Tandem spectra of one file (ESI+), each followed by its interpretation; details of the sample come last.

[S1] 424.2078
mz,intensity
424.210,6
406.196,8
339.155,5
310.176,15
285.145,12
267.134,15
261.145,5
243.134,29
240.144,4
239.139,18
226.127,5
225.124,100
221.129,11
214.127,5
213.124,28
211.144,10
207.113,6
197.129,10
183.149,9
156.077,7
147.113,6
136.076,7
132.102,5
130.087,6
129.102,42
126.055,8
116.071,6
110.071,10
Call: Ion C20H30N3O7+, likely [M+H]+ of C20H29N3O7; structure open. Elutes at 101 s.
Peak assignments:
424.210 C20H30N3O7+ precursor
406.196 C20H28N3O6+ (H2O lost)
339.155 C16H23N2O6+ (C4H7NO lost)
310.176 C15H24N3O4+
285.145 C13H21N2O5+
267.134 C13H19N2O4+
261.145 C11H21N2O5+
243.134 C11H19N2O4+
239.139 C12H19N2O3+
225.124 C11H17N2O3+
221.129 C12H17N2O2+
213.124 C10H17N2O3+
211.144 C11H19N2O2+
207.113 C11H15N2O2+
197.129 C10H17N2O2+
183.149 C10H19N2O+
156.077 C6H10N3O2+
147.113 C6H15N2O2+
136.076 C8H10NO+
132.102 C6H14NO2+
130.087 C6H12NO2+
126.055 C6H8NO2+
116.071 C5H10NO2+
110.071 C5H8N3+

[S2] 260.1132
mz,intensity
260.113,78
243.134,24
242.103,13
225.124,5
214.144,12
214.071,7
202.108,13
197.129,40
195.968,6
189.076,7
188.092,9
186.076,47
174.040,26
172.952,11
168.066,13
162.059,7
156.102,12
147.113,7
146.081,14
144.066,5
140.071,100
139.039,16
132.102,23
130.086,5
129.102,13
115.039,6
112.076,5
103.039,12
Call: Composition C11H18NO6+; not identified further. Class: Carboxylic acids and derivatives. Elutes at 44 s.
Peak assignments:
260.113 C11H18NO6+ precursor
242.103 C11H16NO5+ (H2O lost)
214.071 C9H12NO5+ (C2H6O lost)
202.108 C9H16NO4+ (C2H2O2 lost)
189.076 C8H13O5+ (C3H5NO lost)
188.092 C8H14NO4+ (C3H4O2 lost)
186.076 C8H12NO4+ (C3H6O2 lost)
174.040 C6H8NO5+ (C5H10O lost)
168.066 C8H10NO3+ (C3H8O3 lost)
156.102 C8H14NO2+
146.081 C6H12NO3+
144.066 C6H10NO3+
140.071 C7H10NO2+
139.039 C7H7O3+
132.102 C6H14NO2+
130.086 C6H12NO2+
115.039 C5H7O3+
112.076 C6H10NO+
103.039 C4H7O3+

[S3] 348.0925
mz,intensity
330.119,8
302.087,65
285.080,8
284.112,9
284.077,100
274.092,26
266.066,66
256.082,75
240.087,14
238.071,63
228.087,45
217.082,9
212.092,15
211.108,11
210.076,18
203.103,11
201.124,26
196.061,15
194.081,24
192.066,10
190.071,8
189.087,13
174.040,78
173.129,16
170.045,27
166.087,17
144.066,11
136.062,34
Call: Best ion formula, uncertain: C13H18NO10+. Elutes at 49 s.
Peak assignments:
302.087 C12H16NO8+ (CH2O2 lost)
284.077 C12H14NO7+ (CH2O2 + H2O lost)
274.092 C11H16NO7+ (C2H2O3 lost)
266.066 C12H12NO6+ (CH6O4 lost)
256.082 C11H14NO6+ (C2H4O4 lost)
240.087 C11H14NO5+
238.071 C11H12NO5+
228.087 C10H14NO5+
212.092 C10H14NO4+
210.076 C10H12NO4+
196.061 C9H10NO4+
194.081 C10H12NO3+
192.066 C10H10NO3+
190.071 C7H12NO5+
174.040 C6H8NO5+
170.045 C7H8NO4+
166.087 C9H12NO2+
144.066 C6H10NO3+

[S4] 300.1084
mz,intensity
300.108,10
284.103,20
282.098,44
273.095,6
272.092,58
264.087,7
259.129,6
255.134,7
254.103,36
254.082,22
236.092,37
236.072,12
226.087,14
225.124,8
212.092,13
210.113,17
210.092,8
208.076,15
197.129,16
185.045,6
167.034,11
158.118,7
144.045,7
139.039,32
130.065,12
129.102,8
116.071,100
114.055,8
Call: Ion C13H18NO7+, likely [M+H]+ of C13H17NO7; structure open. Class: Carboxylic acids and derivatives. Elutes at 104 s.
Peak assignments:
300.108 C13H18NO7+ precursor
282.098 C13H16NO6+ (H2O lost)
264.087 C13H14NO5+ (2 H2O lost)
254.103 C12H16NO5+ (CH2O2 lost)
236.092 C12H14NO4+ (CH2O2 + H2O lost)
212.092 C10H14NO4+ (C3H4O3 lost)
210.113 C11H16NO3+ (C2H2O4 lost)
185.045 C8H9O5+
167.034 C8H7O4+
144.045 C9H6NO+
139.039 C7H7O3+
130.065 C9H8N+
116.071 C5H10NO2+
114.055 C5H8NO2+

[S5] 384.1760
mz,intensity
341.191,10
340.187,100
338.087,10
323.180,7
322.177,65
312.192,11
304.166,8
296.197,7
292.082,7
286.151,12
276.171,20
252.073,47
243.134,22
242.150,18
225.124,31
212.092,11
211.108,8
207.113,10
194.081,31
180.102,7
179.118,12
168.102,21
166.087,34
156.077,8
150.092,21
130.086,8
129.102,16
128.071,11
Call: Composition C17H26N3O7+; not identified further. Class: Carboxylic acids and derivatives. Elutes at 47 s.
Peak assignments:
340.187 C16H26N3O5+ (CO2 lost)
322.177 C16H24N3O4+ (CH2O3 lost)
312.192 C15H26N3O4+ (C2O3 lost)
304.166 C16H22N3O3+ (CH4O4 lost)
296.197 C15H26N3O3+ (C2O4 lost)
292.082 C14H14NO6+ (C3H12N2O lost)
286.151 C13H22N2O5+•
276.171 C15H22N3O2+
243.134 C11H19N2O4+
242.150 C11H20N3O3+
225.124 C11H17N2O3+
212.092 C10H14NO4+
211.108 C10H15N2O3+
207.113 C11H15N2O2+
194.081 C10H12NO3+
180.102 C10H14NO2+
179.118 C10H15N2O+
168.102 C9H14NO2+
166.087 C9H12NO2+
156.077 C6H10N3O2+
150.092 C9H12NO+
130.086 C6H12NO2+
128.071 C6H10NO2+

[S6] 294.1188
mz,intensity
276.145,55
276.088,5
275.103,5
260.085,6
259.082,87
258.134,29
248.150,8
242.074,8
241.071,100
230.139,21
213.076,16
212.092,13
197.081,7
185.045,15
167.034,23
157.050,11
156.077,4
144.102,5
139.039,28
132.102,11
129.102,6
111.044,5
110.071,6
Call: Ion C11H20NO8+, likely [M+NH4]+ of C11H16O8; structure open. Elutes at 51 s.
Peak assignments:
259.082 C11H15O7+ (H2O + NH3 lost)
241.071 C11H13O6+ (2 H2O + NH3 lost)
213.076 C10H13O5+ (CH7NO3 lost)
212.092 C10H14NO4+ (CH6O4 lost)
197.081 C10H13O4+ (CH7NO4 lost)
185.045 C8H9O5+
167.034 C8H7O4+
157.050 C7H9O4+
139.039 C7H7O3+
111.044 C6H7O2+

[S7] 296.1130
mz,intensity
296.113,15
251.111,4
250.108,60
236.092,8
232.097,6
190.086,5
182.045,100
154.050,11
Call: Composition C14H18NO6+; not identified further. Elutes at 47 s.
Peak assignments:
296.113 C14H18NO6+ precursor
250.108 C13H16NO4+ (CH2O2 lost)
236.092 C12H14NO4+ (C2H4O2 lost)
232.097 C13H14NO3+ (CH2O2 + H2O lost)
190.086 C11H12NO2+
182.045 C8H8NO4+
154.050 C7H8NO3+

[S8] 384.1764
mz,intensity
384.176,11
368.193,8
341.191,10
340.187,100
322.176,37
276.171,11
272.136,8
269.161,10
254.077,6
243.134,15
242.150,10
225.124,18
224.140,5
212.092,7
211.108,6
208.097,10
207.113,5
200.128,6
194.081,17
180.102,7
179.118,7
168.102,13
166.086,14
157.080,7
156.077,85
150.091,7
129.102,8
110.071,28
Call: Composition C17H26N3O7+; not identified further. Class: Carboxylic acids and derivatives. Elutes at 78 s.
Peak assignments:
384.176 C17H26N3O7+ precursor
340.187 C16H26N3O5+ (CO2 lost)
322.176 C16H24N3O4+ (CH2O3 lost)
276.171 C15H22N3O2+
254.077 C10H12N3O5+
243.134 C11H19N2O4+
242.150 C11H20N3O3+
225.124 C11H17N2O3+
224.140 C11H18N3O2+
212.092 C10H14NO4+
211.108 C10H15N2O3+
208.097 C11H14NO3+
207.113 C11H15N2O2+
200.128 C10H18NO3+
194.081 C10H12NO3+
180.102 C10H14NO2+
179.118 C10H15N2O+
168.102 C9H14NO2+
166.086 C9H12NO2+
156.077 C6H10N3O2+
150.091 C9H12NO+
110.071 C5H8N3+

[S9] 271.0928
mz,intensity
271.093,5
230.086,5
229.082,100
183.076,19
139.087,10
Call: Composition C11H15N2O6+; not identified further. Class: Carboxylic acids and derivatives. Elutes at 95 s.
Peak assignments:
271.093 C11H15N2O6+ precursor
229.082 C9H13N2O5+ (C2H2O lost)
183.076 C8H11N2O3+ (C3H4O3 lost)
139.087 C7H11N2O+

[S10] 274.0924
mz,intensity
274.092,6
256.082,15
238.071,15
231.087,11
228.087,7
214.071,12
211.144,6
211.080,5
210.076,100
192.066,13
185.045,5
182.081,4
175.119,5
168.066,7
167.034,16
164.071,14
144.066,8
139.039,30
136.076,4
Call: Ion C11H16NO7+, likely [M+H]+ of C11H15NO7; structure open. Elutes at 60 s.
Peak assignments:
274.092 C11H16NO7+ precursor
256.082 C11H14NO6+ (H2O lost)
238.071 C11H12NO5+ (2 H2O lost)
231.087 C10H15O6+ (HNCO lost)
228.087 C10H14NO5+ (CH2O2 lost)
214.071 C9H12NO5+ (C2H4O2 lost)
210.076 C10H12NO4+ (CH2O2 + H2O lost)
192.066 C10H10NO3+ (CH6O4 lost)
185.045 C8H9O5+ (C3H7NO2 lost)
182.081 C9H12NO3+ (C2H4O4 lost)
168.066 C8H10NO3+
167.034 C8H7O4+
164.071 C9H10NO2+
144.066 C6H10NO3+
139.039 C7H7O3+
136.076 C8H10NO+

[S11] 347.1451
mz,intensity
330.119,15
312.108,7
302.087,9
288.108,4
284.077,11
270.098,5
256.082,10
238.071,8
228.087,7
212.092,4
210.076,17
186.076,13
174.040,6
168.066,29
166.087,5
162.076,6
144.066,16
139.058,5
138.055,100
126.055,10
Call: Composition C14H23N2O8+; not identified further. Elutes at 70 s.
Peak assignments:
330.119 C14H20NO8+ (NH3 lost)
312.108 C14H18NO7+ (H2O + NH3 lost)
302.087 C12H16NO8+ (C2H7N lost)
288.108 C12H18NO7+ (C2H5NO lost)
284.077 C12H14NO7+ (C2H9NO lost)
270.098 C12H16NO6+ (C2H7NO2 lost)
256.082 C11H14NO6+ (C3H9NO2 lost)
238.071 C11H12NO5+
228.087 C10H14NO5+
212.092 C10H14NO4+
210.076 C10H12NO4+
186.076 C8H12NO4+
174.040 C6H8NO5+
168.066 C8H10NO3+
166.087 C9H12NO2+
162.076 C6H12NO4+
144.066 C6H10NO3+
138.055 C7H8NO2+
126.055 C6H8NO2+

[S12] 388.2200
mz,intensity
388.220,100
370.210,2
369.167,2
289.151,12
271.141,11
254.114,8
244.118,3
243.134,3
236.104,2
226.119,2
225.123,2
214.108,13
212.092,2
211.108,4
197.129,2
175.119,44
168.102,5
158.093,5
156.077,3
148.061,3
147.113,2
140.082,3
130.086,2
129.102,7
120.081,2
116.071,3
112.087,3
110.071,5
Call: Ion C16H30N5O6+, likely [M+H]+ of C16H29N5O6; structure open. Elutes at 100 s.
Peak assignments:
388.220 C16H30N5O6+ precursor
370.210 C16H28N5O5+ (H2O lost)
289.151 C11H21N4O5+ (C5H9NO lost)
271.141 C11H19N4O4+
254.114 C11H16N3O4+
244.118 C11H18NO5+
243.134 C11H19N2O4+
226.119 C10H16N3O3+
225.123 C11H17N2O3+
214.108 C10H16NO4+
211.108 C10H15N2O3+
197.129 C10H17N2O2+
175.119 C6H15N4O2+
168.102 C9H14NO2+
158.093 C6H12N3O2+
156.077 C6H10N3O2+
148.061 C5H10NO4+
147.113 C6H15N2O2+
140.082 C6H10N3O+
130.086 C6H12NO2+
116.071 C5H10NO2+
112.087 C5H10N3+
110.071 C5H8N3+

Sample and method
Species: Bradyrhizobium sp. CF659
Mass spectrometer: Q Exactive
Preparation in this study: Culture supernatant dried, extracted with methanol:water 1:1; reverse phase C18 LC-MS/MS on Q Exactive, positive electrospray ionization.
Run details: medium: R2A; extract: methanol-water (1:1); strain: Bradyrhizobium sp. CF659; method: C18 reverse phase, positive mode, Q Exactive; material: culture supernatant
Dataset: Populus trees 153 microbial isolates
Keywords: Populus tree, Plant-microbiome
Repository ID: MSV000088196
